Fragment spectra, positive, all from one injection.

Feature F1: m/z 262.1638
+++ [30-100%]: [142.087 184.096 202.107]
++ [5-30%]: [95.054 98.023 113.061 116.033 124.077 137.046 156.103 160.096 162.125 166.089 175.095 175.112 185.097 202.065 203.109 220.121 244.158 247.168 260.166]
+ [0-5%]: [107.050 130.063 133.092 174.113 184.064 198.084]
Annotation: Ion C12H24NO5+, likely [M+H]+ of C12H23NO5; structure open. It comes off at 196 s.
Peaks: 98.023 = C4H4NO2+; 107.050 = C7H7O+; 113.061 = C6H9O2+; 116.033 = C4H6NO3+; 124.077 = C7H10NO+; 137.046 = C4H9O5+; 142.087 = C7H12NO2+; 156.103 = C8H14NO2+; 160.096 = C7H14NO3+; 174.113 = C8H16NO3+ (C4H8O2 lost); 175.095 = C8H15O4+ (C4H9NO lost); 184.096 = C9H14NO3+ (C3H10O2 lost); 202.107 = C9H16NO4+ (C3H8O lost)
Ranked candidates for C12H23NO5 [M+H]+: CC(C)OC(=O)CCNC(=O)C(O)C(C)(C)CO, p=0.50; CCCOC(=O)CCNC(=O)C(O)C(C)(C)CO, p=0.20; other, p=0.30

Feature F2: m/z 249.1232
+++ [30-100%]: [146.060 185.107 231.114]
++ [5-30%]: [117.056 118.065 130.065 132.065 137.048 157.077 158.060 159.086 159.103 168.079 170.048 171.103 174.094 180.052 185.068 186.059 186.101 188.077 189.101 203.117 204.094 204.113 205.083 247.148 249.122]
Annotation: Ion C13H17N2O3+, likely [M+H]+ of C13H16N2O3; structure open. It comes off at 48 s.
Peaks: 118.065 = C8H8N+; 130.065 = C9H8N+; 132.065 = C5H10NO3+; 146.060 = C9H8NO+; 157.077 = C10H9N2+ (C3H8O3 lost); 158.060 = C10H8NO+ (C3H9NO2 lost); 168.079 = C12H10N+ (CH7NO3 lost); 185.107 = C12H13N2+ (CH2O2 + H2O lost); 189.101 = C11H13N2O+ (C2H4O2 lost); 203.117 = C12H15N2O+ (CH2O2 lost); 205.083 = C12H13O3+ (CH4N2 lost); 231.114 = C13H15N2O2+ (H2O lost); 249.122 = C13H17N2O3+ (precursor)

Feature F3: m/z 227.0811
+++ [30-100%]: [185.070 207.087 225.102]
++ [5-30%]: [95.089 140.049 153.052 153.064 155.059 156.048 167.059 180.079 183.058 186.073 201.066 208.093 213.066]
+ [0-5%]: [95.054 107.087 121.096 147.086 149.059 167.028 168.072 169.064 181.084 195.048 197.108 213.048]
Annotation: Ion C13H11N2O2+, likely [M+H]+ of C13H10N2O2; structure open. It comes off at 212 s.
Peaks: 140.049 = C10H6N+ (C3H5NO2 lost); 155.059 = C10H7N2+ (C3H4O2 lost); 167.059 = C11H7N2+ (C2H4O2 lost); 185.070 = C11H9N2O+ (C2H2O lost); 201.066 = C11H9N2O2+ (C2H2 lost); 213.066 = C12H9N2O2+ (CH2 lost)
Ranked candidates for C13H10N2O2 [M+H]+: methyl 9H-pyrido[3,4-b]indole-3-carboxylate, COC(=O)c1cc2c(cn1)[nH]c1ccccc12, p=0.46; COC(=O)c1nccc2c1[nH]c1ccccc12, p=0.18; other, p=0.36

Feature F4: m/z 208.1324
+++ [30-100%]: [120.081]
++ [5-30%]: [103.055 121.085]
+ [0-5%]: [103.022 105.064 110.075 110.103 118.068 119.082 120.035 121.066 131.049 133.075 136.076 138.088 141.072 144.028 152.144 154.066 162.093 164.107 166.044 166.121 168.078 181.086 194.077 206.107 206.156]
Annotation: The ion is C12H18NO2+. It comes off at 189 s.
Peaks: 103.055 = C8H7+; 120.081 = C8H10N+ (C4H8O2 lost); 121.066 = C8H9O+ (C4H9NO lost)

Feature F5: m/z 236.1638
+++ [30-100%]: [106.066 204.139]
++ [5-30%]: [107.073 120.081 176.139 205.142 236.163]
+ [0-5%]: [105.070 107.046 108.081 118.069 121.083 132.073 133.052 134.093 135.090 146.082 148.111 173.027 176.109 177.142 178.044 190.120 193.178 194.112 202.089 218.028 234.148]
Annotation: Ion C14H22NO2+, likely [M+H]+ of C14H21NO2; structure open. It comes off at 196 s.
Peaks: 106.066 = C7H8N+; 120.081 = C8H10N+; 204.139 = C13H18NO+ (CH4O lost); 236.163 = C14H22NO2+ (precursor)

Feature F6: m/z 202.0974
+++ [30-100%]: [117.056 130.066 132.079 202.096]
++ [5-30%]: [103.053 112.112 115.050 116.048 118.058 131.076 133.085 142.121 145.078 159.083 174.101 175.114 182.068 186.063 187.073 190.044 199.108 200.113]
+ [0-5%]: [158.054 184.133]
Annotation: The ion is C11H12N3O+. It comes off at 155 s.
Peaks: 103.053 = C8H7+ (C3H5N3O lost); 116.048 = C8H6N+ (C3H6N2O lost); 130.066 = C9H8N+ (C2H4N2O lost); 132.079 = C9H10N+ (C2H2N2O lost); 174.101 = C10H12N3+ (CO lost); 202.096 = C11H12N3O+ (precursor)

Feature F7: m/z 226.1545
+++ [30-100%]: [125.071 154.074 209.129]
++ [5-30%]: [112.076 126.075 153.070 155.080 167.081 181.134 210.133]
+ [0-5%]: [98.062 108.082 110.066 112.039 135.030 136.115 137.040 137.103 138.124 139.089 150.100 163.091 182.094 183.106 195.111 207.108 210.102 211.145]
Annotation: Ion C11H20N3O2+, likely [M+H]+ of C11H19N3O2; structure open. It comes off at 23 s.
Peaks: 112.076 = C6H10NO+; 125.071 = C6H9N2O+; 167.081 = C8H11N2O2+ (C3H9N lost); 181.134 = C10H17N2O+ (CH3NO lost); 209.129 = C11H17N2O2+ (NH3 lost)
Ranked candidates for C11H19N3O2 [M+H]+: NCCCCC1NC(=O)C2CCCN2C1=O, p=0.39; other, p=0.61

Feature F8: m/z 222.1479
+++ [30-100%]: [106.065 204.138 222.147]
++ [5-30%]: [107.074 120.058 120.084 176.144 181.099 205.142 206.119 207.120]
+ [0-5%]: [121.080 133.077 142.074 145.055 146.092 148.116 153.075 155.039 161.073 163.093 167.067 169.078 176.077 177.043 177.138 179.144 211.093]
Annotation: The ion is C13H20NO2+. It comes off at 163 s.
Peaks: 106.065 = C7H8N+; 176.144 = C12H18N+ (CH2O2 lost); 204.138 = C13H18NO+ (H2O lost); 206.119 = C12H16NO2+ (CH4 lost); 222.147 = C13H20NO2+ (precursor)

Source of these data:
Source given for the study: animalia
MS platform: maXis
Preparation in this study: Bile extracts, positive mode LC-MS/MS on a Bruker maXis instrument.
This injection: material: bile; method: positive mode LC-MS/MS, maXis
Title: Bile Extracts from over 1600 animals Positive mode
